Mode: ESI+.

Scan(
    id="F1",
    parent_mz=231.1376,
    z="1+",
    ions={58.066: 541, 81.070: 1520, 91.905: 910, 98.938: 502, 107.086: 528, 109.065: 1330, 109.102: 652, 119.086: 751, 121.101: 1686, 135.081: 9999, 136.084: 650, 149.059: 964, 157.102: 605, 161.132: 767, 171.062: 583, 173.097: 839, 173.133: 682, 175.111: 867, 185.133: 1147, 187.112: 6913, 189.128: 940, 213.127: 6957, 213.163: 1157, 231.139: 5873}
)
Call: Composition C15H19O2+; not identified further. Confidence 1.00. RT = 5.5 min.
Peak assignments: 81.070 C6H9+; 107.086 C8H11+; 109.065 C7H9O+; 109.102 C8H13+; 119.086 C9H11+; 121.101 C9H13+; 135.081 C9H11O+; 149.059 C9H9O2+; 157.102 C12H13+; 161.132 C12H17+; 173.097 C12H13O+; 173.133 C13H17+; 175.111 C12H15O+; 185.133 C14H17+; 187.112 C13H15O+; 189.128 C13H17O+; 213.127 C15H17O+; 231.139 C15H19O2+ (precursor)

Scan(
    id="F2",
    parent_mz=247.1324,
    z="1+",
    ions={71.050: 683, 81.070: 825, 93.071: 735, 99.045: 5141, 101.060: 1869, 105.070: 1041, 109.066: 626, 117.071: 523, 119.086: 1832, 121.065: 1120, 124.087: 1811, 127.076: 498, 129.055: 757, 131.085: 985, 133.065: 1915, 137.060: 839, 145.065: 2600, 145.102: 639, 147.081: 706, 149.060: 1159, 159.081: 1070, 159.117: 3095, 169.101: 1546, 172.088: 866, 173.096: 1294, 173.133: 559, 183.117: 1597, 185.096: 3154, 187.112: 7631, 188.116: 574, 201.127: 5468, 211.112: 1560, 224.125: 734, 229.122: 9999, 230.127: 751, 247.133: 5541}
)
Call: Composition C15H19O3+; not identified further. Confidence 1.00. RT = 5.6 min.
Peak assignments: 71.050 C4H7O+; 81.070 C6H9+; 93.071 C7H9+; 99.045 C5H7O2+; 101.060 C5H9O2+; 105.070 C8H9+; 109.066 C7H9O+; 117.071 C9H9+; 119.086 C9H11+; 121.065 C8H9O+; 127.076 C7H11O2+; 129.055 C6H9O3+; 131.085 C10H11+; 133.065 C9H9O+; 137.060 C8H9O2+; 145.065 C10H9O+; 145.102 C11H13+; 147.081 C10H11O+; 149.060 C9H9O2+; 159.081 C11H11O+; 159.117 C12H15+; 169.101 C13H13+; 173.096 C12H13O+; 173.133 C13H17+; 183.117 C14H15+; 185.096 C13H13O+; 187.112 C13H15O+; 201.127 C14H17O+; 211.112 C15H15O+; 229.122 C15H17O2+; 247.133 C15H19O3+ (precursor)

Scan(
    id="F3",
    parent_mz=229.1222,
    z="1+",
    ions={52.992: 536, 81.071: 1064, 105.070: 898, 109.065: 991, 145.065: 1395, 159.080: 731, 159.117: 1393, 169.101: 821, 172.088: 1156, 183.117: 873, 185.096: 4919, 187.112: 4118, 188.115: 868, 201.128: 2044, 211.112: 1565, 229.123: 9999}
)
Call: Composition C15H17O2+; not identified further. Confidence 1.00. RT = 5.6 min.
Peak assignments: 81.071 C6H9+; 105.070 C8H9+; 109.065 C7H9O+; 145.065 C10H9O+; 159.080 C11H11O+; 159.117 C12H15+; 169.101 C13H13+; 172.088 C12H12O+•; 183.117 C14H15+; 185.096 C13H13O+; 187.112 C13H15O+; 201.128 C14H17O+; 211.112 C15H15O+; 229.123 C15H17O2+ (precursor)

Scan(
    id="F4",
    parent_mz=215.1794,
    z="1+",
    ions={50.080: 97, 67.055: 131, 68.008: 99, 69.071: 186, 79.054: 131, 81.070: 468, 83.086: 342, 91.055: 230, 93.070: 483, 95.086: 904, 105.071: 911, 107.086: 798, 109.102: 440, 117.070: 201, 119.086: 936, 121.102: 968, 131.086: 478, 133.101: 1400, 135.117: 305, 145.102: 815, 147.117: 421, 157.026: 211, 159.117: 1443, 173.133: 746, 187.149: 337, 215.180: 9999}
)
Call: Composition C16H23+; not identified further. Confidence 1.00. RT = 5.7 min.
Peak assignments: 67.055 C5H7+; 69.071 C5H9+; 79.054 C6H7+; 81.070 C6H9+; 83.086 C6H11+; 91.055 C7H7+; 93.070 C7H9+; 95.086 C7H11+; 105.071 C8H9+; 107.086 C8H11+; 109.102 C8H13+; 117.070 C9H9+; 119.086 C9H11+; 121.102 C9H13+; 131.086 C10H11+; 133.101 C10H13+; 135.117 C10H15+; 145.102 C11H13+; 147.117 C11H15+; 159.117 C12H15+; 173.133 C13H17+; 187.149 C14H19+; 215.180 C16H23+ (precursor)

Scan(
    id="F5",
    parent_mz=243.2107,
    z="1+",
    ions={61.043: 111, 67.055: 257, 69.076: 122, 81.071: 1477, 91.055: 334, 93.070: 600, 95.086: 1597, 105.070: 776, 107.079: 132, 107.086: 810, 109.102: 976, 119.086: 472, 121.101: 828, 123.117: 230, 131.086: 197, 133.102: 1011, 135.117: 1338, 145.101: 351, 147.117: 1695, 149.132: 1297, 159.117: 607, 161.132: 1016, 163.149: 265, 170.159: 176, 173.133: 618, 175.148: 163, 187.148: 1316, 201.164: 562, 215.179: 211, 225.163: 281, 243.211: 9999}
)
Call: Composition C18H27+; not identified further. Confidence 1.00. RT = 5.7 min.
Peak assignments: 67.055 C5H7+; 81.071 C6H9+; 91.055 C7H7+; 93.070 C7H9+; 95.086 C7H11+; 105.070 C8H9+; 107.086 C8H11+; 109.102 C8H13+; 119.086 C9H11+; 121.101 C9H13+; 123.117 C9H15+; 131.086 C10H11+; 133.102 C10H13+; 135.117 C10H15+; 145.101 C11H13+; 147.117 C11H15+; 149.132 C11H17+; 159.117 C12H15+; 161.132 C12H17+; 163.149 C12H19+; 173.133 C13H17+; 175.148 C13H19+; 187.148 C14H19+; 201.164 C15H21+; 243.211 C18H27+ (precursor)

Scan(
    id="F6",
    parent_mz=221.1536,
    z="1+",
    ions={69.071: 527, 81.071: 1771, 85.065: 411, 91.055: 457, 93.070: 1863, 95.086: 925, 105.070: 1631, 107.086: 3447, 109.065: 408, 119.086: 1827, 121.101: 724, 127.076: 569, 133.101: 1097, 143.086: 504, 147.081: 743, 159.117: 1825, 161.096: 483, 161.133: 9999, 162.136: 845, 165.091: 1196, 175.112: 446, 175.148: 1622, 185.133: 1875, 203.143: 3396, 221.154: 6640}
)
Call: Likely formula C14H20O2 ([M+H]+, ion C14H21O2+). Confidence 0.86. RT = 5.7 min.
Peak assignments: 69.071 C5H9+; 81.071 C6H9+; 85.065 C5H9O+; 91.055 C7H7+; 93.070 C7H9+; 95.086 C7H11+; 105.070 C8H9+; 107.086 C8H11+; 109.065 C7H9O+; 119.086 C9H11+; 121.101 C9H13+; 127.076 C7H11O2+; 133.101 C10H13+; 143.086 C11H11+; 147.081 C10H11O+; 159.117 C12H15+; 161.096 C11H13O+; 161.133 C12H17+; 165.091 C10H13O2+; 175.112 C12H15O+; 175.148 C13H19+; 185.133 C14H17+; 203.143 C14H19O+; 221.154 C14H21O2+ (precursor)

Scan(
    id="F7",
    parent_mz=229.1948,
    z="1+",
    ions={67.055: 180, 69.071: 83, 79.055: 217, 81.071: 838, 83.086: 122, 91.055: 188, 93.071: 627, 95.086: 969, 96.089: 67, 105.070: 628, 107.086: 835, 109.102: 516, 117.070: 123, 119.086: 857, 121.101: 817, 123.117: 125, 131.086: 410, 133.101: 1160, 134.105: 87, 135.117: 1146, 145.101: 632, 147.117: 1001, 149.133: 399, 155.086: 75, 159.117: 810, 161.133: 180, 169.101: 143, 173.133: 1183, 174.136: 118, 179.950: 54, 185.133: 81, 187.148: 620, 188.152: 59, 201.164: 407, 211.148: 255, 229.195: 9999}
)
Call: Composition C17H25+; not identified further. Confidence 0.99. RT = 5.7 min.
Peak assignments: 67.055 C5H7+; 69.071 C5H9+; 79.055 C6H7+; 81.071 C6H9+; 83.086 C6H11+; 91.055 C7H7+; 93.071 C7H9+; 95.086 C7H11+; 105.070 C8H9+; 107.086 C8H11+; 109.102 C8H13+; 117.070 C9H9+; 119.086 C9H11+; 121.101 C9H13+; 123.117 C9H15+; 131.086 C10H11+; 133.101 C10H13+; 135.117 C10H15+; 145.101 C11H13+; 147.117 C11H15+; 149.133 C11H17+; 159.117 C12H15+; 161.133 C12H17+; 173.133 C13H17+; 185.133 C14H17+; 187.148 C14H19+; 201.164 C15H21+; 229.195 C17H25+ (precursor)

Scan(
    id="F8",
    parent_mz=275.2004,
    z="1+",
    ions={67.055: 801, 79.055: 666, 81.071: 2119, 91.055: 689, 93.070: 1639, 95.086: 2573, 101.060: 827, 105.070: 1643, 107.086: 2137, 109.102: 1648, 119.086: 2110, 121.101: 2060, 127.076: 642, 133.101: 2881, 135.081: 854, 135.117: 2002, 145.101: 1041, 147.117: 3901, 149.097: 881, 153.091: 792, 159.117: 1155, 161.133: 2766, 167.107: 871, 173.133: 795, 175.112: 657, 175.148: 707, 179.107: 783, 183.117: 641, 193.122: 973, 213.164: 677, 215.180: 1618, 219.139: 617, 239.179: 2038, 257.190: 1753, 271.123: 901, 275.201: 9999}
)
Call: Composition C18H27O2+; not identified further. Class: Fatty Acyls. Confidence 1.00. RT = 5.7 min.
Peak assignments: 67.055 C5H7+; 79.055 C6H7+; 81.071 C6H9+; 91.055 C7H7+; 93.070 C7H9+; 95.086 C7H11+; 101.060 C5H9O2+; 105.070 C8H9+; 107.086 C8H11+; 109.102 C8H13+; 119.086 C9H11+; 121.101 C9H13+; 127.076 C7H11O2+; 133.101 C10H13+; 135.081 C9H11O+; 135.117 C10H15+; 145.101 C11H13+; 147.117 C11H15+; 149.097 C10H13O+; 153.091 C9H13O2+; 159.117 C12H15+; 161.133 C12H17+; 167.107 C10H15O2+; 173.133 C13H17+; 175.112 C12H15O+; 175.148 C13H19+; 179.107 C11H15O2+; 193.122 C12H17O2+; 213.164 C16H21+; 215.180 C16H23+; 219.139 C14H19O2+; 239.179 C18H23+; 257.190 C18H25O+; 275.201 C18H27O2+ (precursor)

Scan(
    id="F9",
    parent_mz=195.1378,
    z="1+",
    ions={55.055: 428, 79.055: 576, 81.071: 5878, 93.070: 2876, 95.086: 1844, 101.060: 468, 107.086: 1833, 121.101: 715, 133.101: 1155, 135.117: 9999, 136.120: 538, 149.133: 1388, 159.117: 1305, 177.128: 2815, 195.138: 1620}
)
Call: Composition C12H19O2+; not identified further. Confidence 1.00. RT = 5.7 min.
Peak assignments: 55.055 C4H7+; 79.055 C6H7+; 81.071 C6H9+; 93.070 C7H9+; 95.086 C7H11+; 101.060 C5H9O2+; 107.086 C8H11+; 121.101 C9H13+; 133.101 C10H13+; 135.117 C10H15+; 149.133 C11H17+; 159.117 C12H15+; 177.128 C12H17O+; 195.138 C12H19O2+ (precursor)

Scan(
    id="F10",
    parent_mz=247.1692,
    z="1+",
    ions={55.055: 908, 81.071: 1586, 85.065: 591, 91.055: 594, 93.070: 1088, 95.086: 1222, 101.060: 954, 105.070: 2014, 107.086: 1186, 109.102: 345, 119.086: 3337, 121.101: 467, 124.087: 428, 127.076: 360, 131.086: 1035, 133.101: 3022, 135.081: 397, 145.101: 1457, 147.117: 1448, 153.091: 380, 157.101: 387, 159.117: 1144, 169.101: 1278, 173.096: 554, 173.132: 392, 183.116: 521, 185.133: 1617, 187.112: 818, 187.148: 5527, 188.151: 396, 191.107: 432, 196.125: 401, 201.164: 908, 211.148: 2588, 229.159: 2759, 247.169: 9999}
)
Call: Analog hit: 7-methylidene-10-oxo-4-propan-2-ylundec-5-enoic acid | C=C(C=CC(CCC(=O)O)C(C)C)CCC(C)=O | [M+H-H2O]+ | delta +12.0000 | +C. Ion formula C16H23O2+. The scaffold is a hypothesis. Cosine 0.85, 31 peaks. RT = 5.7 min.
Peak assignments: 55.055 C4H7+; 81.071 C6H9+; 85.065 C5H9O+; 91.055 C7H7+; 93.070 C7H9+; 95.086 C7H11+; 101.060 C5H9O2+; 105.070 C8H9+; 107.086 C8H11+; 109.102 C8H13+; 119.086 C9H11+; 121.101 C9H13+; 127.076 C7H11O2+; 131.086 C10H11+; 133.101 C10H13+; 135.081 C9H11O+; 145.101 C11H13+; 147.117 C11H15+; 157.101 C12H13+; 159.117 C12H15+; 169.101 C13H13+; 173.096 C12H13O+; 173.132 C13H17+; 185.133 C14H17+; 187.112 C13H15O+; 187.148 C14H19+; 191.107 C12H15O2+; 211.148 C16H19+; 229.159 C16H21O+; 247.169 C16H23O2+ (precursor)

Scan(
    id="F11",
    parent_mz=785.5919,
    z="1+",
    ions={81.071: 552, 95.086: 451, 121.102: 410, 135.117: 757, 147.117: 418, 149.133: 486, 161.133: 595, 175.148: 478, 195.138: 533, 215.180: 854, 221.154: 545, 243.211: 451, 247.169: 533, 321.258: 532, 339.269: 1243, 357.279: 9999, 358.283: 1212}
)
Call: Composition C48H81O8+; not identified further. Class: Steroids and steroid derivatives. Confidence 1.00. RT = 5.7 min.
Peak assignments: 81.071 C6H9+; 95.086 C7H11+; 121.102 C9H13+; 135.117 C10H15+; 147.117 C11H15+; 149.133 C11H17+; 161.133 C12H17+; 175.148 C13H19+; 195.138 C12H19O2+; 215.180 C16H23+; 221.154 C14H21O2+; 243.211 C18H27+; 247.169 C16H23O2+; 321.258 C24H33+; 339.269 C24H35O+; 357.279 C24H37O2+
Possible structures for C24H40O4 [2M+H]+ (probability): Deoxycholic acid, CC(CCC(=O)O)C1CCC2C3CCC4CC(O)CCC4(C)C3CC(O)C12C: 0.30; ChenoDeoxyCholic acid, CC(CCC(=O)O)C1CCC2C3C(O)CC4CC(O)CCC4(C)C3CCC12C: 0.13; Hyodeoxycholic acid, CC(CCC(=O)O)C1CCC2C3CC(O)C4CC(O)CCC4(C)C3CCC12C: 0.05; CC(CCC(=O)O)C1CCC2C3CCC4CC(O)CCC4(C)C3C(O)CC12C: 0.04; 1beta,3alpha-Dihydroxy-5beta-cholan-24-oic Acid, CC(CCC(=O)O)C1CCC2C3CCC4CC(O)CC(O)C4(C)C3CCC12C: 0.03; other: 0.45

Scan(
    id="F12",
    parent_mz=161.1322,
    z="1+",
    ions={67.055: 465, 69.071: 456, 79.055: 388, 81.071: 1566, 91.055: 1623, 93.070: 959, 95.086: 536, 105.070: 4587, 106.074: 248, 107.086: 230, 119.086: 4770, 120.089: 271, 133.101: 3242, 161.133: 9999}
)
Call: Composition C12H17+; not identified further. Confidence 0.99. RT = 5.7 min.
Peak assignments: 67.055 C5H7+; 69.071 C5H9+; 79.055 C6H7+; 81.071 C6H9+; 91.055 C7H7+; 93.070 C7H9+; 95.086 C7H11+; 105.070 C8H9+; 107.086 C8H11+; 119.086 C9H11+; 133.101 C10H13+; 161.133 C12H17+ (precursor)

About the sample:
Species: Rattus norvegicus
MS platform: Q Exactive
Preparation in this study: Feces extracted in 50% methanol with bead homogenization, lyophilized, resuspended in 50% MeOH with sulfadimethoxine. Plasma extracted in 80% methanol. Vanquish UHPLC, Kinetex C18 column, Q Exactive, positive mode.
Time: time point 4
Material: feces
Method: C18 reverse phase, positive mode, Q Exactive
Strain: Sprague Dawley
Sleep: sleep deprivation
Treatment: prebiotic diet (GOS and polydextrose)
Extract: methanol-water methanol-water (1:1)
Latitude and longitude as deposited: 42.06 N, 87.67 W
Project: ONR Primary - Stool and Plasma
